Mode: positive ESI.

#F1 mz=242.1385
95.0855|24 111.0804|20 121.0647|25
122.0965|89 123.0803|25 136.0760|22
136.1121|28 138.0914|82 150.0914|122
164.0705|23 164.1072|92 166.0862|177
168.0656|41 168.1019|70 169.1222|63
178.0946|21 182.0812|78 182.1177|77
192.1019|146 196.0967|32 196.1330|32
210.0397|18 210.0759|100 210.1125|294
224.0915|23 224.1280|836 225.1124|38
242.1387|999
Ion C12H20NO4+, likely [M+H]+ of C12H19NO4; structure open. tR 11.2 min.
Fragment ions: 242.1387 C12H20NO4+ precursor; 225.1124 C12H17O4+ loss of NH3; 224.1280 C12H18NO3+ loss of H2O; 210.1125 C11H16NO3+ loss of CH4O; 192.1019 C11H14NO2+ loss of CH6O2; 182.1177 C10H16NO2+ loss of C2H4O2; 182.0812 C9H12NO3+ loss of C3H8O; 169.1222 C10H17O2+ loss of C2H3NO2; 168.1019 C9H14NO2+ loss of C3H6O2; 168.0656 C8H10NO3+ loss of C4H10O; 166.0862 C9H12NO2+ loss of C3H8O2; 164.1072 C10H14NO+ loss of C2H6O3; 150.0914 C9H12NO+ loss of C3H8O3; 138.0914 C8H12NO+; 122.0965 C8H12N+

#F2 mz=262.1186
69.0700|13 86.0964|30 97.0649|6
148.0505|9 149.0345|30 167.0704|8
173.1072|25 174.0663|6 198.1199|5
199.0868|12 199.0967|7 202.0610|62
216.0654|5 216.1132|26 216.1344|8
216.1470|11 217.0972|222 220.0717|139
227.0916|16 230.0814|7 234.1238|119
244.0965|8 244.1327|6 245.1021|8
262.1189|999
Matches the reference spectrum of Imazapyr. Formula C13H15N3O3, ion [M+H]+, structure CC(C)C1(C)N=C(c2ncccc2C(=O)O)NC1=O. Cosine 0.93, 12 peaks. tR 11.0 min.
Fragment ions: 262.1189 C13H16N3O3+ precursor; 234.1238 C12H16N3O2+ loss of CO; 220.0717 C10H10N3O3+ loss of C3H6; 217.0972 C12H13N2O2+ loss of CH3NO; 216.1132 C12H14N3O+ loss of CH2O2; 202.0610 C10H8N3O2+ loss of C3H8O; 199.0868 C12H11N2O+ loss of CH5NO2; 174.0663 C9H8N3O+ loss of C4H8O2; 173.1072 C11H13N2+ loss of C2H3NO3; 149.0345 C7H5N2O2+; 148.0505 C7H6N3O+; 97.0649 C6H9O+; 86.0964 C5H12N+; 69.0700 C5H9+

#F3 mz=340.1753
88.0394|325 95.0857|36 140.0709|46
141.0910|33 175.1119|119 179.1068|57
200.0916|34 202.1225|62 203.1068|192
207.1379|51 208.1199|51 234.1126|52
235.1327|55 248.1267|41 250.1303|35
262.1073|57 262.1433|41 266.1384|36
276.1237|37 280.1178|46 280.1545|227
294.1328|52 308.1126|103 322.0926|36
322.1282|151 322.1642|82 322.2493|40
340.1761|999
Composition C17H26NO6+; not identified further. tR 11.1 min.
Fragment ions: 340.1761 C17H26NO6+ precursor; 322.1642 C17H24NO5+ loss of H2O; 294.1328 C15H20NO5+ loss of C2H6O; 280.1545 C15H22NO4+ loss of C2H4O2; 280.1178 C14H18NO5+ loss of C3H8O; 276.1237 C15H18NO4+ loss of C2H8O2; 266.1384 C14H20NO4+ loss of C3H6O2; 262.1433 C15H20NO3+ loss of C2H6O3; 262.1073 C14H16NO4+ loss of C3H10O2; 235.1327 C14H19O3+; 234.1126 C13H16NO3+; 207.1379 C13H19O2+; 203.1068 C13H15O2+; 202.1225 C13H16NO+; 200.0916 C9H14NO4+; 179.1068 C11H15O2+; 175.1119 C12H15O+; 141.0910 C8H13O2+; 140.0709 C7H10NO2+; 95.0857 C7H11+; 88.0394 C3H6NO2+

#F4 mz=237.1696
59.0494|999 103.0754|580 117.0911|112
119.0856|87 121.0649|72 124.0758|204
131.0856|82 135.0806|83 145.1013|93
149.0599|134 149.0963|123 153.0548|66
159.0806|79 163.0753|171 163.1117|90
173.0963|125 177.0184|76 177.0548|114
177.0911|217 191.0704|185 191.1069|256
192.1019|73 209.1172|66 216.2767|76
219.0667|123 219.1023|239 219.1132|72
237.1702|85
Ion C11H25O5+, likely [M+H]+ of C11H24O5; structure open. Class: Organooxygen compounds. tR 11.0 min.
Fragment ions: 237.1702 C11H25O5+ precursor; 149.0963 C10H13O+ loss of CH12O4; 135.0806 C9H11O+; 121.0649 C8H9O+; 119.0856 C9H11+; 117.0911 C6H13O2+; 103.0754 C5H11O2+; 59.0494 C3H7O+

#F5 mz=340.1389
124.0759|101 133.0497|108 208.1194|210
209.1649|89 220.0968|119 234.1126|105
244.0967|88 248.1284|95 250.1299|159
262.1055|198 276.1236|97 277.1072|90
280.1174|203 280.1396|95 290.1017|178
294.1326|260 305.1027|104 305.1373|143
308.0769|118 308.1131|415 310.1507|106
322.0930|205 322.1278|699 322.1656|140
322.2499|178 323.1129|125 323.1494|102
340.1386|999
Composition C16H22NO7+; not identified further. tR 11.0 min.
Fragment ions: 340.1386 C16H22NO7+ precursor; 323.1129 C16H19O7+ loss of NH3; 322.1278 C16H20NO6+ loss of H2O; 308.1131 C15H18NO6+ loss of CH4O; 305.1027 C16H17O6+ loss of H2O + NH3; 290.1017 C15H16NO5+ loss of CH6O2; 280.1174 C14H18NO5+ loss of C2H4O2; 277.1072 C15H17O5+ loss of CH5NO2; 276.1236 C15H18NO4+ loss of CH2O2 + H2O; 248.1284 C14H18NO3+ loss of C2H4O4; 244.0967 C14H14NO3+ loss of C2H8O4; 234.1126 C13H16NO3+; 220.0968 C12H14NO3+; 133.0497 C5H9O4+; 124.0759 C7H10NO+

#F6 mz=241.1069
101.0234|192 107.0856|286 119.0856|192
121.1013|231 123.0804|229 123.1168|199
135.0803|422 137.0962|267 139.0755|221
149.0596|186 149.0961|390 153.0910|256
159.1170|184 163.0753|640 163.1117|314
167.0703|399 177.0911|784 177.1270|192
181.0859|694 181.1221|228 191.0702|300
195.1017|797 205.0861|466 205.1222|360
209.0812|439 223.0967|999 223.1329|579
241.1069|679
Ion C12H17O5+, likely [M+H]+ of C12H16O5; structure open. tR 11.2 min.
Fragment ions: 241.1069 C12H17O5+ precursor; 223.0967 C12H15O4+ loss of H2O; 209.0812 C11H13O4+ loss of CH4O; 205.0861 C12H13O3+ loss of 2 H2O; 195.1017 C11H15O3+ loss of CH2O2; 191.0702 C11H11O3+ loss of CH6O2; 181.0859 C10H13O3+ loss of C2H4O2; 177.0911 C11H13O2+ loss of CH2O2 + H2O; 167.0703 C9H11O3+ loss of C3H6O2; 163.1117 C11H15O+ loss of CH2O4; 163.0753 C10H11O2+ loss of C2H6O3; 153.0910 C9H13O2+ loss of C3H4O3; 149.0961 C10H13O+ loss of C2H4O4; 149.0596 C9H9O2+ loss of C3H8O3; 139.0755 C8H11O2+; 137.0962 C9H13O+; 135.0803 C9H11O+; 123.1168 C9H15+; 123.0804 C8H11O+; 121.1013 C9H13+; 119.0856 C9H11+; 107.0856 C8H11+; 101.0234 C4H5O3+

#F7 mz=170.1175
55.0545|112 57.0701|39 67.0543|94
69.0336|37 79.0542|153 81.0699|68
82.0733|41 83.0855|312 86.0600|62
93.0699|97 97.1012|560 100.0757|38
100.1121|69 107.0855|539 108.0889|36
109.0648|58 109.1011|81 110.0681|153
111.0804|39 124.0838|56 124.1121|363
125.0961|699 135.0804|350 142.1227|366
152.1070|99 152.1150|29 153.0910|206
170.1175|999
Composition C9H16NO2+; not identified further. tR 11.0 min.
Fragment ions: 170.1175 C9H16NO2+ precursor; 153.0910 C9H13O2+ loss of NH3; 152.1070 C9H14NO+ loss of H2O; 142.1227 C8H16NO+ loss of CO; 135.0804 C9H11O+ loss of H2O + NH3; 125.0961 C8H13O+ loss of CH3NO; 124.1121 C8H14N+ loss of CH2O2; 111.0804 C7H11O+ loss of C2H5NO; 109.1011 C8H13+ loss of CH3NO2; 109.0648 C7H9O+ loss of C2H7NO; 107.0855 C8H11+ loss of CH5NO2; 100.1121 C6H14N+ loss of C3H2O2; 100.0757 C5H10NO+ loss of C4H6O; 97.1012 C7H13+ loss of C2H3NO2; 93.0699 C7H9+ loss of C2H7NO2; 86.0600 C4H8NO+ loss of C5H8O; 83.0855 C6H11+ loss of C3H5NO2; 81.0699 C6H9+ loss of C3H7NO2; 79.0542 C6H7+ loss of C3H9NO2; 69.0336 C4H5O+; 67.0543 C5H7+; 57.0701 C4H9+; 55.0545 C4H7+
Possible structures for C9H17NO3 [M+H-H2O]+ (probability): 9-amino-9-oxononanoic acid, NC(=O)CCCCCCCC(=O)O 0.10; none of these 0.90

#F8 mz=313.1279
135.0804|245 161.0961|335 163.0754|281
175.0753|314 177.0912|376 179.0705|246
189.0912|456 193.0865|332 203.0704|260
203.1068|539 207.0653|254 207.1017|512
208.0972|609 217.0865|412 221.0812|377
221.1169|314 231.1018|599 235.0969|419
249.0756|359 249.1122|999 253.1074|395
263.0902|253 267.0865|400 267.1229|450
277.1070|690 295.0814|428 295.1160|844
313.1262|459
Ion C15H21O7+, likely [M+H]+ of C15H20O7; structure open. tR 11.0 min.
Fragment ions: 313.1262 C15H21O7+ precursor; 277.1070 C15H17O5+ loss of 2 H2O; 267.1229 C14H19O5+ loss of CH2O2; 267.0865 C13H15O6+ loss of C2H6O; 253.1074 C13H17O5+ loss of C2H4O2; 249.1122 C14H17O4+ loss of CH2O2 + H2O; 249.0756 C13H13O5+ loss of C2H8O2; 235.0969 C13H15O4+ loss of C2H6O3; 231.1018 C14H15O3+ loss of CH6O4; 221.1169 C13H17O3+ loss of C2H4O4; 221.0812 C12H13O4+ loss of C3H8O3; 217.0865 C13H13O3+ loss of C2H8O4; 207.1017 C12H15O3+; 207.0653 C11H11O4+; 203.1068 C13H15O2+; 203.0704 C12H11O3+; 193.0865 C11H13O3+; 189.0912 C12H13O2+; 179.0705 C10H11O3+; 177.0912 C11H13O2+; 175.0753 C11H11O2+; 163.0754 C10H11O2+; 161.0961 C11H13O+; 135.0804 C9H11O+

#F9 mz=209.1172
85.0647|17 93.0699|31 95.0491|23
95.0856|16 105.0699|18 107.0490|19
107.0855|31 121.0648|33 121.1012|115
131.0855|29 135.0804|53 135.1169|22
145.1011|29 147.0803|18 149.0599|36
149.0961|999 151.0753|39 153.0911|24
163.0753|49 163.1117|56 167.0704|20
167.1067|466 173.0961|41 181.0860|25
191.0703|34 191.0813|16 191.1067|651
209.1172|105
Composition C12H17O3+; not identified further. tR 11.1 min.
Fragment ions: 209.1172 C12H17O3+ precursor; 191.1067 C12H15O2+ loss of H2O; 173.0961 C12H13O+ loss of 2 H2O; 167.1067 C10H15O2+ loss of C2H2O; 163.1117 C11H15O+ loss of CH2O2; 163.0753 C10H11O2+ loss of C2H6O; 149.0961 C10H13O+ loss of C2H4O2; 135.0804 C9H11O+ loss of C3H6O2; 121.1012 C9H13+ loss of C3H4O3

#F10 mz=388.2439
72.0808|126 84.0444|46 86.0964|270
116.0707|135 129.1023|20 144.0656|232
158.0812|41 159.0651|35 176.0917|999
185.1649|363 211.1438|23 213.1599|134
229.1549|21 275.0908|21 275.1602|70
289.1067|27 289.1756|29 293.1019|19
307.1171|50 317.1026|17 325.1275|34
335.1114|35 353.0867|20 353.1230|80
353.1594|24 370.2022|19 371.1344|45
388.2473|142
Ion C18H34N3O6+, likely [M+H]+ of C18H33N3O6; structure open. Class: Polypeptides. tR 11.2 min.
Fragment ions: 388.2473 C18H34N3O6+ precursor; 275.1602 C12H23N2O5+; 213.1599 C11H21N2O2+; 185.1649 C10H21N2O+; 176.0917 C7H14NO4+; 158.0812 C7H12NO3+; 144.0656 C6H10NO3+; 116.0707 C5H10NO2+; 86.0964 C5H12N+; 84.0444 C4H6NO+; 72.0808 C4H10N+

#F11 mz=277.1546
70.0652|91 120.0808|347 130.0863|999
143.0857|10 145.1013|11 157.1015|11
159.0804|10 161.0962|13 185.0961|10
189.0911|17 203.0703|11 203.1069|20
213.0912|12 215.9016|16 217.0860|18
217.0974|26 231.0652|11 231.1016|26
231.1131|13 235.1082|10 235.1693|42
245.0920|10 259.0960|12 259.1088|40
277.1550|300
Ion C15H21N2O3+, likely [M+H]+ of C15H20N2O3; structure open. Class: Carboxylic acids and derivatives. tR 11.0 min.
Fragment ions: 277.1550 C15H21N2O3+ precursor; 130.0863 C6H12NO2+; 120.0808 C8H10N+; 70.0652 C4H8N+
Possible structures for C15H20N2O3 [M+H]+ (probability): COC(=O)C1CCCN1C(=O)C(N)Cc1ccccc1 (in silico) 0.14; none of these 0.86

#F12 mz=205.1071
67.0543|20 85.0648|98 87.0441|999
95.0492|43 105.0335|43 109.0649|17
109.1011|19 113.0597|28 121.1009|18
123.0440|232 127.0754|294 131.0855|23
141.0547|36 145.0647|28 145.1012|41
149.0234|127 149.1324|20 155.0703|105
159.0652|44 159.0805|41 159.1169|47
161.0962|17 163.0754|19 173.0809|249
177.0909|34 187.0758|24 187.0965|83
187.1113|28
Ion C9H17O5+, likely [M+H]+ of C9H16O5; structure open. tR 11.1 min.
Fragment ions: 187.0965 C9H15O4+ loss of H2O; 173.0809 C8H13O4+ loss of CH4O; 159.0652 C7H11O4+ loss of C2H6O; 155.0703 C8H11O3+ loss of CH6O2; 127.0754 C7H11O2+ loss of C2H6O3; 123.0440 C7H7O2+ loss of C2H10O3; 105.0335 C7H5O+; 95.0492 C6H7O+; 87.0441 C4H7O2+; 85.0648 C5H9O+

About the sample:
Source given for the study: environmental samples
Extract: PPL solid-phase extraction
Material: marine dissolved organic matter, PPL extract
Method: laboratory 24
Data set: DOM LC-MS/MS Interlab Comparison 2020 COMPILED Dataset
